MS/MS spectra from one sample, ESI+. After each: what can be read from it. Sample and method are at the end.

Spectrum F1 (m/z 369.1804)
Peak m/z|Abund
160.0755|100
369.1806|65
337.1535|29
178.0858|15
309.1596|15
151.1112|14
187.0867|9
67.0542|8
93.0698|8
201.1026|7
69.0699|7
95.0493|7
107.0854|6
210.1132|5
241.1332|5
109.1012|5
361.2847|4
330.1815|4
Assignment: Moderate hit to Mitraphylline, O1C=C(C(=O)OC)C2CC3N(CCC34C(=O)Nc3ccccc34)CC2C1C; C21H24N2O4 as [M+H]+. The formula is firmer than the structure. Belongs to Organoheterocyclic compounds > Indolizidines. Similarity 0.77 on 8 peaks. It comes off at 354 s.
Peak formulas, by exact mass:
  369.1806 precursor
  337.1535 C20H21N2O3+ loss of CH4O
  309.1596 C19H21N2O2+ loss of C2H4O2
  241.1332 C15H17N2O+ loss of C6H8O3
  210.1132 C11H16NO3+ loss of C10H9NO
  201.1026 C12H13N2O+ loss of C9H12O3
  187.0867 C11H11N2O+ loss of C10H14O3
  178.0858 C10H12NO2+ loss of C11H13NO2
  160.0755 C10H10NO+

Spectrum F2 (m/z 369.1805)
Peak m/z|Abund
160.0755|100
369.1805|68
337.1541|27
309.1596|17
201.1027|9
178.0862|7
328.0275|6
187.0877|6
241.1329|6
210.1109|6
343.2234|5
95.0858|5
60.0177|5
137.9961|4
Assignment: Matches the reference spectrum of Mitraphylline. Formula C21H24N2O4, ion [M+H]+, structure COC(=O)C1=COC(C)C2CN3CCC4(C(=O)Nc5ccccc54)C3CC12. Compound class: Organoheterocyclic compounds > Indolizidines. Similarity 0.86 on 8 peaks. It comes off at 356 s.
Peak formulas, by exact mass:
  369.1805 precursor
  337.1541 C20H21N2O3+ loss of CH4O
  309.1596 C19H21N2O2+ (piece *C1=COC(C)C2CN3CCC4(C(=O)Nc5ccccc54)C3CC12)
  241.1329 C15H17N2O+ loss of C6H8O3
  201.1027 C12H13N2O+ loss of C9H12O3
  178.0862 C10H12NO2+ loss of C11H13NO2
  160.0755 C10H10NO+

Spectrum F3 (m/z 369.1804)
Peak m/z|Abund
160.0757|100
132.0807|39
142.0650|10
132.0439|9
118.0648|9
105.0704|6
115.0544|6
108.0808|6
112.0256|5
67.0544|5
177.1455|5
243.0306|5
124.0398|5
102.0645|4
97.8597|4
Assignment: Formula C21H24N2O4, ion [M+H]+. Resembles Mitraphylline (c1cccc2c1NC(=O)C21CCN2CC3C(C)OC=C(C(=O)OC)C3CC21) but not peak for peak; possibly an isomer. Class: Organoheterocyclic compounds > Indolizidines. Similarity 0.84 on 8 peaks. It comes off at 357 s.
Peak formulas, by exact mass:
  160.0757 C10H10NO+
  142.0650 C10H8N+
  132.0807 C9H10N+
  132.0439 C8H6NO+
  124.0398 C6H6NO2+
  118.0648 C8H8N+
  115.0544 C9H7+
  108.0808 C7H10N+
  105.0704 C8H9+

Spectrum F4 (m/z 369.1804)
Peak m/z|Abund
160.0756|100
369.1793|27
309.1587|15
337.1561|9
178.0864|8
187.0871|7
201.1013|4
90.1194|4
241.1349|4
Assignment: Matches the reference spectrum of Mitraphylline. Formula C21H24N2O4, ion [M+H]+, structure COC(=O)C1=COC(C)C2CN3CCC4(C(=O)Nc5ccccc54)C3CC12. No standard was run, so an isomer is possible. (Organoheterocyclic compounds / Indolizidines). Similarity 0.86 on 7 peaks. It comes off at 357 s.
Peak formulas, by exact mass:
  369.1793 precursor
  309.1587 C19H21N2O2+ (piece *C1=COC(C)C2CN3CCC4(C(=O)Nc5ccccc54)C3CC12)
  201.1013 C12H13N2O+ loss of C9H12O3
  187.0871 C11H11N2O+ loss of C10H14O3
  178.0864 C10H12NO2+ loss of C11H13NO2
  160.0756 C10H10NO+

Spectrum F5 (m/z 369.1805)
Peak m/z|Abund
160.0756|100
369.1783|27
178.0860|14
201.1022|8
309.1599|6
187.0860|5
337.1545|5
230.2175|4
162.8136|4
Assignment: [M+H]+, C21H24N2O4, c12ccccc1C1(CCN3CC4C(C)OC=C(C(=O)OC)C4CC31)C(=O)N2, Mitraphylline [level 2] Isomers are not excluded. (Organoheterocyclic compounds / Indolizidines). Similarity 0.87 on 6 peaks. It comes off at 358 s.
Peak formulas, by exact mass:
  369.1783 precursor
  337.1545 C20H21N2O3+ loss of CH4O
  309.1599 C19H21N2O2+ (piece *C1=COC(C)C2CN3CCC4(C(=O)Nc5ccccc54)C3CC12)
  201.1022 C12H13N2O+ loss of C9H12O3
  187.0860 C11H11N2O+ loss of C10H14O3
  178.0860 C10H12NO2+ loss of C11H13NO2
  160.0756 C10H10NO+

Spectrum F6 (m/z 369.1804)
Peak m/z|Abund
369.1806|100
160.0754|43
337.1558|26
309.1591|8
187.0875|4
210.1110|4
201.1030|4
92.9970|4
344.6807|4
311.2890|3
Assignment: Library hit: Mitraphylline; C21H24N2O4; [M+H]+; O=C1Nc2ccccc2C12CCN1CC3C(C)OC=C(C(=O)OC)C3CC12. Stereochemistry is not determined. Class: Organoheterocyclic compounds / Indolizidines. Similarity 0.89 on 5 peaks. It comes off at 360 s.
Peak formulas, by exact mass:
  369.1806 precursor
  309.1591 C19H21N2O2+ (piece *C1=COC(C)C2CN3CCC4(C(=O)Nc5ccccc54)C3CC12)
  201.1030 C12H13N2O+ loss of C9H12O3
  160.0754 C10H10NO+

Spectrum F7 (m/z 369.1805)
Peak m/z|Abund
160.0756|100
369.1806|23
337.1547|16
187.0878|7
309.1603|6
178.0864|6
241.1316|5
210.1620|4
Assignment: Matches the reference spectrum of Mitraphylline. Formula C21H24N2O4, ion [M+H]+, structure COC(=O)C1=COC(C)C2CN3CCC4(C(=O)Nc5ccccc54)C3CC12. (Organoheterocyclic compounds / Indolizidines). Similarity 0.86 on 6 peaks. It comes off at 362 s.
Peak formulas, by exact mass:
  369.1806 precursor
  337.1547 C20H21N2O3+ loss of CH4O
  309.1603 C19H21N2O2+ (piece *C1=COC(C)C2CN3CCC4(C(=O)Nc5ccccc54)C3CC12)
  178.0864 C10H12NO2+ loss of C11H13NO2
  160.0756 C10H10NO+

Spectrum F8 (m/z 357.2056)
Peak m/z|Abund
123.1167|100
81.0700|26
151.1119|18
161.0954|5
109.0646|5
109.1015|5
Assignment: The ion is C22H29O4+. Likely class: Fatty Acyls. It comes off at 364 s.
Peak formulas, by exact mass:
  161.0954 C11H13O+ loss of C11H16O3
  151.1119 C10H15O+
  123.1167 C9H15+
  109.1015 C8H13+
  109.0646 C7H9O+
  81.0700 C6H9+

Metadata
Preparation in this study: LC-accurate mass MS/MS in positive ESI mode with a PFP column; mixtures of compound standards.
Material: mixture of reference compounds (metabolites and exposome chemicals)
Run type: standard
Method: positive ESI, PFP column
Study: 2022 CASMI Contest - Raw Data
MassIVE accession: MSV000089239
